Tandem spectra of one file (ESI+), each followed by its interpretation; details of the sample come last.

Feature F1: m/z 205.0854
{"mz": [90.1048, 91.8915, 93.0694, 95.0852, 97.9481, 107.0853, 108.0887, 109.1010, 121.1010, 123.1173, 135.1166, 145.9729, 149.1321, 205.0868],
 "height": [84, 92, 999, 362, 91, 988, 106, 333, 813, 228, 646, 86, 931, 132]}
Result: Peaks explained: 121.1010 C9H13+, 107.0853 C8H11+, 93.0694 C7H9+. Composition C12H13O3+; not identified further. Estimated probability 0.97. Elutes at 28.3 min.

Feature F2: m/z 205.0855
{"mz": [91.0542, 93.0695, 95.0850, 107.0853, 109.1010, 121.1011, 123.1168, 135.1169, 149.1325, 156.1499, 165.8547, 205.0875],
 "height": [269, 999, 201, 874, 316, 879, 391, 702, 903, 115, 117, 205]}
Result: Fragments: 121.1011 C9H13+, 107.0853 C8H11+, 93.0695 C7H9+. Composition C12H13O3+; not identified further. Estimated probability 0.97. Elutes at 29.1 min.

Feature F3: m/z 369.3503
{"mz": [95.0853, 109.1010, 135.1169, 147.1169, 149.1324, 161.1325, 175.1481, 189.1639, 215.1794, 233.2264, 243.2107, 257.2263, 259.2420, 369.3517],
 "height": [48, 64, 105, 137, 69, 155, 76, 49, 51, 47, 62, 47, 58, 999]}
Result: Composition C27H45+; not identified further. Likely class: Steroids and steroid derivatives. Estimated probability 1.00. Elutes at 29.2 min.

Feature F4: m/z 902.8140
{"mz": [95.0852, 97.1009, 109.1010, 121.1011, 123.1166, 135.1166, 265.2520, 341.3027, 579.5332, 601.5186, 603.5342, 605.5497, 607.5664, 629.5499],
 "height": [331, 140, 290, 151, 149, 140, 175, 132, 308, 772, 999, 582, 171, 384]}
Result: Main product ions: 605.5497 C39H73O4+, 603.5342 C39H71O4+, 601.5186 C39H69O4+. [M+NH4]+ of TG 54:3, C57H104O6 (rule-based lipid annotation). Elutes at 28.2 min.

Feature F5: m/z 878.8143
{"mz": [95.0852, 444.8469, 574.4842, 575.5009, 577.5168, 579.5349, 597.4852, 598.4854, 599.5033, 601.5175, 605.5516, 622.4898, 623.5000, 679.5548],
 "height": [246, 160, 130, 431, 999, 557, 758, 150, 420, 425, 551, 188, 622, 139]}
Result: Lipid: TG 52:1 (C55H104O6, [M+NH4]+). Elutes at 28.8 min.

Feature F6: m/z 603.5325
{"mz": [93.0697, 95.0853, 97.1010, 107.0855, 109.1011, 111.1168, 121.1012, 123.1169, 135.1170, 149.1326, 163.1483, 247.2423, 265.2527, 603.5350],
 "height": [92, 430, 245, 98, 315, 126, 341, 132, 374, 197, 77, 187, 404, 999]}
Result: Assigned ions: 265.2527 C18H33O+, 95.0853 C7H11+. Composition C39H71O4+; not identified further. Estimated probability 1.00. Elutes at 28.0 min.

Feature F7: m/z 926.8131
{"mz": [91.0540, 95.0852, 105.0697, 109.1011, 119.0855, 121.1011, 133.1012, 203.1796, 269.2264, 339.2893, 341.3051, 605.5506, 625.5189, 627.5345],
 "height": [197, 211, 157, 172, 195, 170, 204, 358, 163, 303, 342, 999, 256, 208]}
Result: Lipid: TG 56:5 (C59H104O6, [M+NH4]+). Elutes at 28.0 min.

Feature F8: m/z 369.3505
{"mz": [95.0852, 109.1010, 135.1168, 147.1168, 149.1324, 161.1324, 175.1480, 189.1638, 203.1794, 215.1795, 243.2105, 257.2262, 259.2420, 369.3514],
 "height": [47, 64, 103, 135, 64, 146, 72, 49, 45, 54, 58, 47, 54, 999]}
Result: Fragments: 175.1480 C13H19+, 161.1324 C12H17+, 149.1324 C11H17+, 147.1168 C11H15+, 135.1168 C10H15+, 109.1010 C8H13+. Composition C27H45+; not identified further. Likely class: Steroids and steroid derivatives. Estimated probability 1.00. Elutes at 29.4 min.

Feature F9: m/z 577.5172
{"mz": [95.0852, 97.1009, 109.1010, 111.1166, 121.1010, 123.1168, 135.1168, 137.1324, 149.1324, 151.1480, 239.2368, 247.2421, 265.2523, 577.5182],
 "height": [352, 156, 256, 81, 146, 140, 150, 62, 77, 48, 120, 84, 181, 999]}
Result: Fragments: 265.2523 C18H33O+, 109.1010 C8H13+, 95.0852 C7H11+. Composition C37H69O4+; not identified further. Likely class: Glycerolipids. Estimated probability 1.00. Elutes at 28.7 min.

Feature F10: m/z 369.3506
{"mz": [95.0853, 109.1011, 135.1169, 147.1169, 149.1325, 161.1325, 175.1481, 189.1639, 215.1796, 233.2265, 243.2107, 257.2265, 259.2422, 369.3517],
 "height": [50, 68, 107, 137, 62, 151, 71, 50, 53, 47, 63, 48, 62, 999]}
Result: Composition C27H45+; not identified further. Likely class: Steroids and steroid derivatives. Estimated probability 1.00. Elutes at 27.8 min.

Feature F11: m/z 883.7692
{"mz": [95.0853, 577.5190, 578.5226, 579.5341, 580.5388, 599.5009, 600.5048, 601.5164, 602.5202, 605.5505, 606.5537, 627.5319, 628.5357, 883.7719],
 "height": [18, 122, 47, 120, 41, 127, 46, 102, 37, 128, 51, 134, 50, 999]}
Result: Ion C55H104NaO6+, likely [M+Na]+ of C55H104O6; structure open. Estimated probability 0.99. Elutes at 28.6 min.

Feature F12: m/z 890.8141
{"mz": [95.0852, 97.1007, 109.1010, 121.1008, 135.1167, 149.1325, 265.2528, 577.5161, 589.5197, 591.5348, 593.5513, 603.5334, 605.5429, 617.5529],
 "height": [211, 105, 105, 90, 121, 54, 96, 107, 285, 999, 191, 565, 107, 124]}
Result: triacylglycerol; TG 53:2; C56H104O6; [M+NH4]+. Elutes at 28.3 min.

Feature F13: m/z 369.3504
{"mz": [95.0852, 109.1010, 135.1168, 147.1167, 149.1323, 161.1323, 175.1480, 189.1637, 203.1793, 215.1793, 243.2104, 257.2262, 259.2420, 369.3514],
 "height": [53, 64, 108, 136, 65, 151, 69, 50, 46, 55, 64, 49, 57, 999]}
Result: Composition C27H45+; not identified further. Likely class: Steroids and steroid derivatives. Estimated probability 1.00. Elutes at 28.5 min.

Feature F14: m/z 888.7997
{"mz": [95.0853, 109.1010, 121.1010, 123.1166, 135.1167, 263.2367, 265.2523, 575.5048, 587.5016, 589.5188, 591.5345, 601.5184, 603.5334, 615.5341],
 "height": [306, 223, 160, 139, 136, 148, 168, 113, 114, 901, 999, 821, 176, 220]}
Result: Lipid: TG 53:3 (C56H102O6, [M+NH4]+). Elutes at 27.9 min.

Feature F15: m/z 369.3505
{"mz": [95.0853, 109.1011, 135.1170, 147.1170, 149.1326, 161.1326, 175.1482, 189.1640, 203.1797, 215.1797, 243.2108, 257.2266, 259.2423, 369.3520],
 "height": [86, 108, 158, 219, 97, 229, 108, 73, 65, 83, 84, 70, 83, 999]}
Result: Main product ions: 161.1326 C12H17+, 147.1170 C11H15+. Composition C27H45+; not identified further. Estimated probability 1.00. Elutes at 28.2 min.

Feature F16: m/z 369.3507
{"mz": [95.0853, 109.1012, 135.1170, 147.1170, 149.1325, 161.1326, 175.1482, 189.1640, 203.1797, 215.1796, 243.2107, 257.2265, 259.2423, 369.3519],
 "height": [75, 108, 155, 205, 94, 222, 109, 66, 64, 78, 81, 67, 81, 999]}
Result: Peaks explained: 175.1482 C13H19+, 161.1326 C12H17+, 149.1325 C11H17+, 147.1170 C11H15+, 135.1170 C10H15+, 109.1012 C8H13+. Composition C27H45+; not identified further. Estimated probability 1.00. Elutes at 28.9 min.

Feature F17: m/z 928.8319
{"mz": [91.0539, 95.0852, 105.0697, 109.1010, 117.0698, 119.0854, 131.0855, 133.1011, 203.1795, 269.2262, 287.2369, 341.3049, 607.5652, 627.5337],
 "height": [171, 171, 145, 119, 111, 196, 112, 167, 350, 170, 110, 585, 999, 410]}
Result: triacylglycerol; TG 56:4; C59H106O6; [M+NH4]+. Sum composition; the individual chains are not resolved. Elutes at 28.5 min.

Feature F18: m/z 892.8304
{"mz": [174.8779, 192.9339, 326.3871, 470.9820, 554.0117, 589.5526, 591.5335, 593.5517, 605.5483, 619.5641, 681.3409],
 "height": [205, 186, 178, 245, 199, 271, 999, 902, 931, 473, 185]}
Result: Fragments: 619.5641 C40H75O4+, 605.5483 C39H73O4+, 593.5517 C38H73O4+, 591.5335 C38H71O4+. Level 3: TG 53:1 | C56H106O6 | [M+NH4]+. Only the total of carbons and double bonds is known. Elutes at 28.9 min.

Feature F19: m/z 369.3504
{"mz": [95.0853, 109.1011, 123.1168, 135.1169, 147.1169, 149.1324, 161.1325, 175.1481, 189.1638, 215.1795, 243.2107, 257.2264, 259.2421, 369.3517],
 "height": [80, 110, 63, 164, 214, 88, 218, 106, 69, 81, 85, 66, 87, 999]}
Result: Assigned ions: 161.1325 C12H17+, 147.1169 C11H15+, 135.1169 C10H15+. Composition C27H45+; not identified further. Estimated probability 1.00. Elutes at 27.9 min.

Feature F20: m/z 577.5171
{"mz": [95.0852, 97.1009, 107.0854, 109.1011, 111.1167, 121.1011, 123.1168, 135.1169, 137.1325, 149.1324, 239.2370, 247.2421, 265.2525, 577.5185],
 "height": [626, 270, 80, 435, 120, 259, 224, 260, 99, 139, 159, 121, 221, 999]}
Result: Composition C37H69O4+; not identified further. Estimated probability 1.00. Elutes at 28.2 min.

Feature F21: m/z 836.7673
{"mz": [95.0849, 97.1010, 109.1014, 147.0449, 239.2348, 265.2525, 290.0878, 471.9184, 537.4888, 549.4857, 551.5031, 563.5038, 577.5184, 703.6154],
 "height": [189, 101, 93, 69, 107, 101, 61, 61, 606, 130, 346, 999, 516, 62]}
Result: Peaks explained: 577.5184 C37H69O4+, 563.5038 C36H67O4+, 537.4888 C34H65O4+. triacylglycerol; TG 49:1; C52H98O6; [M+NH4]+. Elutes at 27.8 min.

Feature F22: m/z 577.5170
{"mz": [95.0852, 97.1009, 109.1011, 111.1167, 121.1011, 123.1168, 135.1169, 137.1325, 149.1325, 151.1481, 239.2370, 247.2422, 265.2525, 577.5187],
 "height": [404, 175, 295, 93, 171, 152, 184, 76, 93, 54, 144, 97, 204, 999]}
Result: Assigned ions: 265.2525 C18H33O+, 109.1011 C8H13+, 95.0852 C7H11+. Composition C37H69O4+; not identified further. Estimated probability 1.00. Elutes at 28.0 min.

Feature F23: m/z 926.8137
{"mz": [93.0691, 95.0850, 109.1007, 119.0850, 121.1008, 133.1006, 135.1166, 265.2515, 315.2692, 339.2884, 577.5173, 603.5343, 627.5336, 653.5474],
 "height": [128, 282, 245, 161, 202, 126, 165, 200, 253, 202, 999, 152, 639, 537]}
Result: Assigned ions: 627.5336 C41H71O4+, 577.5173 C37H69O4+, 95.0850 C7H11+. Level 3: TG 56:5 | C59H104O6 | [M+NH4]+. Elutes at 27.8 min.

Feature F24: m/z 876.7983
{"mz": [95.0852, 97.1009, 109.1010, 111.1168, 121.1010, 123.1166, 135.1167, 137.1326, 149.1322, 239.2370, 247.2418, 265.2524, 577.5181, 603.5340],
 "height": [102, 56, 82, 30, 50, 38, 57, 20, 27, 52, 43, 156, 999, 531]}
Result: Peaks explained: 603.5340 C39H71O4+, 577.5181 C37H69O4+. triacylglycerol; TG 52:2; C55H102O6; [M+NH4]+. Elutes at 27.9 min.

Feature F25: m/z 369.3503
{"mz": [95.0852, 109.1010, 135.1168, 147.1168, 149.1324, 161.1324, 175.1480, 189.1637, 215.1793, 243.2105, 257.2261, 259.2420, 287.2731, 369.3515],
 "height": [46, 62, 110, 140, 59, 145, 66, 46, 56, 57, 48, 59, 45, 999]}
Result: Composition C27H45+; not identified further. Estimated probability 1.00. Elutes at 28.4 min.

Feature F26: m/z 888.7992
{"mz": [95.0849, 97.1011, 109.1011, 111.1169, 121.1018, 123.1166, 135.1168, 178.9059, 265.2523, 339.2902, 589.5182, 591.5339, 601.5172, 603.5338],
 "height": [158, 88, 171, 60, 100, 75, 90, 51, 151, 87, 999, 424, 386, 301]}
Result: Assigned ions: 603.5338 C39H71O4+, 601.5172 C39H69O4+, 591.5339 C38H71O4+, 589.5182 C38H69O4+. [M+NH4]+ of TG 53:3, C56H102O6 (rule-based lipid annotation). Elutes at 27.8 min.

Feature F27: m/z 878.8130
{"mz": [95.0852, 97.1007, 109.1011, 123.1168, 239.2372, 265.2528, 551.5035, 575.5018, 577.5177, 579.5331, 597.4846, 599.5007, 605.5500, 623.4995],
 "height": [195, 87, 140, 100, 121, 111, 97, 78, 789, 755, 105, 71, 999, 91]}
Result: Level 3: TG 52:1 | C55H104O6 | [M+NH4]+. Elutes at 28.5 min.

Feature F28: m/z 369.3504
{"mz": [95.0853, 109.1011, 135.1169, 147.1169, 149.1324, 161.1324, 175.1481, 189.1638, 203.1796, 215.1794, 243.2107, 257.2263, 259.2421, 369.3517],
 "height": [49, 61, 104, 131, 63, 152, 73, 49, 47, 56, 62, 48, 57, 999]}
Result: Composition C27H45+; not identified further. Estimated probability 1.00. Elutes at 28.7 min.

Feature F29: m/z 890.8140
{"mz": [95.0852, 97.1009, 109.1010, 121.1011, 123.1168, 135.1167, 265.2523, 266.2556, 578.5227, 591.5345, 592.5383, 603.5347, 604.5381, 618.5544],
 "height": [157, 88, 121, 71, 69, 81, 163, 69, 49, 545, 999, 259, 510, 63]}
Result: triacylglycerol; TG 53:2; C56H104O6; [M+NH4]+. Elutes at 28.2 min.

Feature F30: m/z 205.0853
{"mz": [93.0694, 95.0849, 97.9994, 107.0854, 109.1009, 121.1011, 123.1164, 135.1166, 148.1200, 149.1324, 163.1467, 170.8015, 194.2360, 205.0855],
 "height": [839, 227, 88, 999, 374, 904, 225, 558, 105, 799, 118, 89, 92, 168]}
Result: Composition C12H13O3+; not identified further. Estimated probability 0.97. Elutes at 28.4 min.

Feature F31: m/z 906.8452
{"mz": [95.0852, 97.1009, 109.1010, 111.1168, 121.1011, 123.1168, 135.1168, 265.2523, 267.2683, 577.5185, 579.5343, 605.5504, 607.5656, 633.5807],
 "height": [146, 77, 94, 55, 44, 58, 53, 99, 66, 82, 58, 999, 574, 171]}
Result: Level 3: TG 54:1 | C57H108O6 | [M+NH4]+. Elutes at 29.2 min.

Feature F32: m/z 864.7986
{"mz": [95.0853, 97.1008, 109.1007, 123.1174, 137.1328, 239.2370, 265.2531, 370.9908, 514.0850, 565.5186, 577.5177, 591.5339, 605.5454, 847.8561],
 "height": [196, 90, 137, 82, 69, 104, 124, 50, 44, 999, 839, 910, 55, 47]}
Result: Assigned ions: 591.5339 C38H71O4+, 577.5177 C37H69O4+, 565.5186 C36H69O4+. Level 3: TG 51:1 | C54H102O6 | [M+NH4]+. Elutes at 28.1 min.

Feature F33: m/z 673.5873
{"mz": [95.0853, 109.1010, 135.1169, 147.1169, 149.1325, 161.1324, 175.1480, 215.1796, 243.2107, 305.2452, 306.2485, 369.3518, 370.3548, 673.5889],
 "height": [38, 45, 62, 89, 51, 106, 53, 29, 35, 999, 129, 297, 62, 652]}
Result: Peaks explained: 369.3518 C27H45+, 305.2452 C18H34NaO2+, 175.1480 C13H19+, 161.1324 C12H17+, 147.1169 C11H15+, 135.1169 C10H15+. Ion C45H78NaO2+, likely [M+Na]+ of C45H78O2; structure open. Estimated probability 0.97. Elutes at 29.1 min.

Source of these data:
Source: Homo sapiens
Sample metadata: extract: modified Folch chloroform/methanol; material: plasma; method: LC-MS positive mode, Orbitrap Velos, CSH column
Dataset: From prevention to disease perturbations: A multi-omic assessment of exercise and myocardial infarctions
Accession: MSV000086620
